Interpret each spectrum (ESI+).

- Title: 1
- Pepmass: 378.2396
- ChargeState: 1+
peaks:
84.0815,6.1 [C5H10N+]
86.0966,13.8 [C5H12N+]
120.0808,82.4 [C8H10N+]
121.0857,3.5
130.0870,2.9
132.1029,3.0
147.0442,22.8 [C9H7O2+]
159.0822,3.5
171.1492,100.0 [C9H19N2O+]
172.1526,12.8
173.1310,9.3
180.1020,93.1 [C10H14NO2+]
181.1077,8.2
199.1441,33.3 [C10H19N2O2+]
200.1493,3.0
219.1530,2.9
229.1259,6.5
279.1750,7.7
//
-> C20H32N3O4+; most likely C20H31N3O4 as [M+H]+. No structure assigned. Retention 171 s.
Chance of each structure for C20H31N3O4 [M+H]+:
COC(=O)C(Cc1ccccc1)NC(=O)C(NC(=O)C(N)C(C)C)C(C)C (in silico) 0.21
not listed 0.79

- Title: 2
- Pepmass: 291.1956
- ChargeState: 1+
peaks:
81.0700,56.6 [C6H9+]
91.0551,30.5 [C7H7+]
93.0708,23.9 [C7H9+]
95.0866,28.7 [C7H11+]
105.0710,29.0 [C8H9+]
107.0867,24.1 [C8H11+]
109.0661,29.5
119.0856,42.9 [C9H11+]
123.1182,25.7
131.0857,34.7 [C10H11+]
135.0804,63.0 [C9H11O+]
145.1012,35.4 [C11H13+]
147.0806,34.2 [C10H11O+]
151.1138,34.9
161.0988,27.5
273.1845,58.4 [C18H25O2+ (loss of H2O)]
275.2046,24.4
291.1945,100.0 [C18H27O3+ precursor]
//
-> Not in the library, but it fragments like Rupestonic acid (C=C(C(=O)O)C1CCC(C)C2CC(=O)C(C)=C2C1) offset by +42.0470 = +C3H6. Ion C18H27O3+, neutral C18H26O3. The scaffold is a hypothesis. Retention 253 s.

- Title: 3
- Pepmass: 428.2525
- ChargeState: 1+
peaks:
82.9641,3.2
140.0694,4.7 [C5H11NNaO2+]
145.0306,5.1
169.0467,3.3 [C6H10NaO4+]
177.0571,19.9 [C13H7N+•]
202.1088,3.9 [C9H16NO4+]
242.9281,3.6
354.8985,3.7
400.2630,3.7
428.2517,100.0 [C22H35N3NaO4+ precursor]
//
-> C22H35N3NaO4+; most likely C22H35N3O4 as [M+Na]+. No structure assigned. Class: Polypeptides. This ion alone may not settle the call. Retention 205 s.

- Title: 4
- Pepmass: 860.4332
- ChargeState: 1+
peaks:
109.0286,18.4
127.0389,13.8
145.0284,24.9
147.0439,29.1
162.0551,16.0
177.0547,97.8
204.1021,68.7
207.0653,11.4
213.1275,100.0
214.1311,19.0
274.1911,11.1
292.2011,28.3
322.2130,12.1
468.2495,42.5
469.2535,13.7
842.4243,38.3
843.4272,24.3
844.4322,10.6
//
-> Unassigned. Retention 206 s.

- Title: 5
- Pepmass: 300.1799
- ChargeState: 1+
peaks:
79.0552,5.4 [C6H7+]
81.0700,13.9 [C6H9+]
88.0393,14.8 [C3H6NO2+]
91.0552,4.9 [C7H7+]
93.0700,11.9 [C7H9+]
106.0499,100.0 [C3H8NO3+]
107.0858,7.3 [C8H11+]
109.0287,7.3
121.1024,4.7 [C9H13+]
133.1031,7.7
135.1184,6.1
149.1326,11.8 [C11H17+]
159.1189,5.9
195.1411,7.8
236.1677,4.6
240.0777,7.2
282.1693,33.1 [C15H24NO4+ (loss of H2O)]
283.1774,6.6
//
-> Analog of FA 11:1 amide of serine; mass difference +27.9949, +CO. Ion C15H26NO5+, neutral C15H25NO5. Treat the relationship as a lead only. Retention 193 s.

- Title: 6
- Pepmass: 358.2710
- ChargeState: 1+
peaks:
86.0965,100.0 [C5H12N+]
87.0999,5.8
119.0857,3.5
132.1019,2.0
146.1176,28.8 [C7H16NO2+]
147.1204,2.9
183.1164,2.4
185.1649,68.1 [C10H21N2O+]
186.1685,9.2
211.1121,7.2
213.1598,28.6 [C11H21N2O2+]
214.1633,4.5
229.1223,3.1
245.1856,7.7 [C12H25N2O3+]
//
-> C18H36N3O4+; most likely C18H35N3O4 as [M+H]+. No structure assigned. Retention 177 s.

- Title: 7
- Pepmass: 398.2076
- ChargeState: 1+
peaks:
86.0970,6.2 [C5H12N+]
95.0864,2.6
101.0601,5.9 [C5H9O2+]
111.0450,6.5 [C6H7O2+]
120.0809,100.0 [C8H10N+]
121.0654,3.0
121.0855,8.2
129.0561,8.3
147.0459,2.2
147.0663,3.9
163.1143,2.2
180.1021,41.6 [C10H14NO2+]
181.1074,3.8
191.1180,28.6 [C11H15N2O+]
192.1231,2.7
219.1150,4.7
353.1207,2.4
//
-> C22H28N3O4+; most likely C22H27N3O4 as [M+H]+. No structure assigned. Class: Polypeptides. Retention 187 s.
Chance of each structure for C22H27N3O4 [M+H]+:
COC(=O)C(Cc1ccccc1)NC(=O)C(Cc1ccccc1)NC(=O)C(C)N (in silico) 0.16
COC(=O)C(Cc1ccccc1)NC(=O)C(C)NC(=O)C(N)Cc1ccccc1 (in silico) 0.05
not listed 0.79

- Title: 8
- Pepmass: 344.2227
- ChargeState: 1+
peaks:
79.0549,7.4 [C6H7+]
86.0975,8.3 [C5H12N+]
105.0347,8.5 [C7H5O+]
105.0701,16.1 [C8H9+]
107.0503,19.6 [C7H7O+]
107.0856,24.8 [C8H11+]
128.0635,4.0
129.0714,9.3
131.0868,3.8
143.0855,41.3 [C11H11+]
144.0910,3.5
157.1037,21.0
185.1327,47.7 [C14H17+]
186.1390,9.6
202.1091,3.5
213.1275,100.0 [C15H17O+]
214.1304,17.2
344.2273,6.9
//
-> The ion is C21H30NO3+. Retention 211 s.

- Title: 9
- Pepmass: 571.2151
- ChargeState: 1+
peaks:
177.0568,2.2
409.1628,22.1 [C22H26NaO6+]
410.1735,6.4
489.7499,1.1
571.2152,100.0 [C28H36NaO11+ precursor]
//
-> C28H36NaO11+; most likely C28H36O11 as [M+Na]+. No structure assigned. Retention 228 s.

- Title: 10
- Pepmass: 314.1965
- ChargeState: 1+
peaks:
81.0344,10.2 [C5H5O+]
81.0708,13.8 [C6H9+]
93.0709,9.6 [C7H9+]
95.0862,3.1
102.0552,40.5 [C4H8NO2+]
107.0868,4.3
109.0285,58.9 [C6H5O2+]
120.0656,100.0 [C4H10NO3+]
121.1018,3.6
133.1026,4.9
162.0574,15.5
195.1392,3.8
232.9309,5.3
250.1812,6.6 [C15H24NO2+ (loss of CH2O2 + H2O)]
250.9418,5.0
270.0789,5.7
296.1857,32.8 [C16H26NO4+ (loss of H2O)]
297.1928,4.7
//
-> The ion is C16H28NO5+. Retention 200 s.

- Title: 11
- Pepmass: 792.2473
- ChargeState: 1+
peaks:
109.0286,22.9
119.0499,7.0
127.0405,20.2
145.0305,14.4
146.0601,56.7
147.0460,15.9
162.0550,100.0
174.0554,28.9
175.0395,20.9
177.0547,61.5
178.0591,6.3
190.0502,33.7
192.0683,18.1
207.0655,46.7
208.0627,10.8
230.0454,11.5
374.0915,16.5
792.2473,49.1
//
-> Unassigned. Retention 183 s.

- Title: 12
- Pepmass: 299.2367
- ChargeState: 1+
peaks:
81.0701,40.3 [C6H9+]
85.0649,44.9 [C5H9O+]
106.0500,20.8
109.0284,27.3
131.0855,22.9 [C10H11+]
135.1168,21.2 [C10H15+]
147.1173,24.7 [C11H15+]
149.1326,18.1 [C11H17+]
159.1169,30.4 [C12H15+]
161.1325,47.8 [C12H17+]
171.1167,21.1 [C13H15+]
175.1481,17.8 [C13H19+]
189.1281,20.5 [C13H17O+]
199.1480,19.9 [C15H19+]
225.1642,20.8 [C17H21+ (loss of C4H10O)]
281.2255,100.0 [C21H29+ (loss of H2O)]
282.2298,21.2
299.2368,51.5 [C21H31O+ precursor]
//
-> [M+H-H2O]+, C21H32O2, CC(=O)C1CCC2C3CC=C4CC(O)CCC4(C)C3CCC12C, pregnenolone [level 2]. Retention 214 s.

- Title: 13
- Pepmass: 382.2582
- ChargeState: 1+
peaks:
81.0706,11.4 [C6H9+]
88.0399,8.8 [C3H6NO2+]
93.0707,18.3 [C7H9+]
95.0861,10.4 [C7H11+]
99.0813,16.4 [C6H11O+]
106.0499,100.0 [C3H8NO3+]
115.0769,20.8
117.0921,10.2 [C6H13O2+]
131.0717,21.7
145.0298,19.7
147.1181,9.8
151.1132,8.6
161.1344,18.9
177.0572,53.8
178.0580,35.9
194.1194,9.8
277.2202,25.2
364.2491,38.0 [C21H34NO4+ (loss of H2O)]
//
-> C21H36NO5+; most likely C21H35NO5 as [M+H]+. No structure assigned. Class: Carboxylic acids and derivatives. Retention 194 s.

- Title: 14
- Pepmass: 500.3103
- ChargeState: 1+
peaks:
85.0285,100.0 [C4H5O2+]
86.0970,6.0
88.1055,2.4
91.0395,3.2
97.0284,27.8 [C5H5O2+]
99.0451,3.8
101.9797,2.3
109.0289,7.4 [C6H5O2+]
119.0857,2.8
120.0823,3.0
127.0390,46.9 [C6H7O3+]
128.0433,2.5
145.0496,77.4 [C6H9O4+]
146.0547,4.6
147.0462,3.0
163.0621,13.9 [C9H9NO2+•]
177.0544,19.1 [C10H9O3+]
202.0875,4.1 [C12H12NO2+]
//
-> C22H46NO11+; most likely C22H42O11 as [M+NH4]+. No structure assigned. Class: Fatty Acyls. Retention 211 s.
Chance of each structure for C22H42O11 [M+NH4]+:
decyl beta-maltopyranoside, CCCCCCCCCCOC1OC(CO)C(OC2OC(CO)C(O)C(O)C2O)C(O)C1O 0.09
CCCCCCCCCCOC1OC(CO)C(O)C(O)C1OC1OC(CO)C(O)C(O)C1O 0.07
not listed 0.84

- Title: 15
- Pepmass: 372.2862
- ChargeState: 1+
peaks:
79.0548,2.3
81.0709,2.9
86.0965,100.0 [C5H12N+]
87.1002,3.9
142.9504,2.2
146.1177,26.0 [C7H16NO2+]
166.0514,2.2
167.0722,2.9
168.8540,2.3
178.9921,12.5
199.1805,51.8 [C11H23N2O+]
200.1854,10.1
211.0185,9.2
211.1142,4.2
227.1790,14.7 [C17H23+]
259.2024,3.5
348.9637,2.4
359.2641,2.6
//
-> C19H38N3O4+; most likely C19H37N3O4 as [M+H]+. No structure assigned. Retention 194 s.

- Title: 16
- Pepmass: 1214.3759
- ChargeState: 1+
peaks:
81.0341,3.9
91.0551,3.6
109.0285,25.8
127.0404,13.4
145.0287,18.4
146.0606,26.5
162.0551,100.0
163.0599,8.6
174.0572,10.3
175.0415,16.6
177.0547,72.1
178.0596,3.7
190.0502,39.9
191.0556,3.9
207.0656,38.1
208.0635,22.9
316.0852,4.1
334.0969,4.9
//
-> Unassigned. Retention 229 s.

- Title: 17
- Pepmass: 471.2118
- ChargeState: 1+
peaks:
86.0970,5.8 [C5H12N+]
103.0390,16.1 [C4H7O3+]
119.0507,10.4
120.0821,3.4
145.0304,15.6
147.0446,15.0 [C9H7O2+]
147.0665,3.5
175.0391,41.0 [C10H7O3+]
177.0547,69.7 [C10H9O3+]
178.0601,3.4
207.0653,100.0 [C11H11O4+]
208.0716,11.1
265.1545,27.4 [C14H21N2O3+]
266.1602,4.3
295.1650,16.8 [C15H23N2O4+]
298.1522,21.5 [C14H22N2O5+•]
315.1726,7.5
372.1953,9.3
//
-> C25H31N2O7+; most likely C25H30N2O7 as [M+H]+. No structure assigned. Retention 190 s.
Chance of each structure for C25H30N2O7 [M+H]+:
COc1cc(C=CC(=O)NCCCCNC(=O)C=Cc2cc(OC)c(O)c(OC)c2)ccc1O (in silico) 0.16
COc1cc(C=CC(=O)N(CCCCN)C(=O)C=Cc2cc(OC)c(O)c(OC)c2)ccc1O (in silico) 0.03
not listed 0.81

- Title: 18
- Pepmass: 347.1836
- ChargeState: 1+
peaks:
80.9487,9.7
81.0705,2.2 [C6H9+]
82.9459,1.9
90.9774,2.0
202.1091,2.3
223.0977,23.6 [C12H15O4+]
231.9907,2.1
261.1462,18.1 [C14H22NaO3+ (loss of C4H6O2)]
262.1534,3.3
293.2509,2.3
347.1828,100.0 [C18H28NaO5+ precursor]
//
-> The ion is C18H28NaO5+. This ion alone may not settle the call. Retention 256 s.

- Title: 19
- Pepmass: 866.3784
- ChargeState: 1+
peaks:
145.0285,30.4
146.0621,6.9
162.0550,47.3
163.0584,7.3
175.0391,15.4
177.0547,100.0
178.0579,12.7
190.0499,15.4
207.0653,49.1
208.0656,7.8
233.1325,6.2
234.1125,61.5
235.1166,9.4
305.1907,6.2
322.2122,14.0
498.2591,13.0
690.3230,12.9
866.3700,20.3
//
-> Unknown. Retention 171 s.

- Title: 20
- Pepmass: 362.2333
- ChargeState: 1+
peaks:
86.0965,23.3 [C5H12N+]
93.0701,8.9 [C7H9+]
105.0347,8.1
105.0699,16.1 [C8H9+]
107.0492,34.4 [C7H7O+]
107.0855,54.3 [C8H11+]
119.0505,8.4
119.0855,10.7 [C9H11+]
143.0856,52.3 [C11H11+]
157.1013,21.7 [C12H13+]
185.1325,70.0 [C14H17+]
186.1359,12.4
189.1301,10.3
203.1433,24.8 [C14H19O+]
213.1275,100.0 [C15H17O+]
214.1311,18.2
238.1443,9.5 [C13H20NO3+]
344.2238,12.1 [C21H30NO3+ (loss of H2O)]
//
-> The ion is C21H32NO4+. Retention 211 s.

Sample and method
Species: Zea mays with Bacillus subtilis
Acquired on: Q-Exactive
Preparation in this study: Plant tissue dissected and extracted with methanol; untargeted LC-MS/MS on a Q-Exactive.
Material: corn plant tissue
Extract: methanol
Treatment: Bacillus subtilis inoculation
Title: Corn-Bacillus Interaction V
Repository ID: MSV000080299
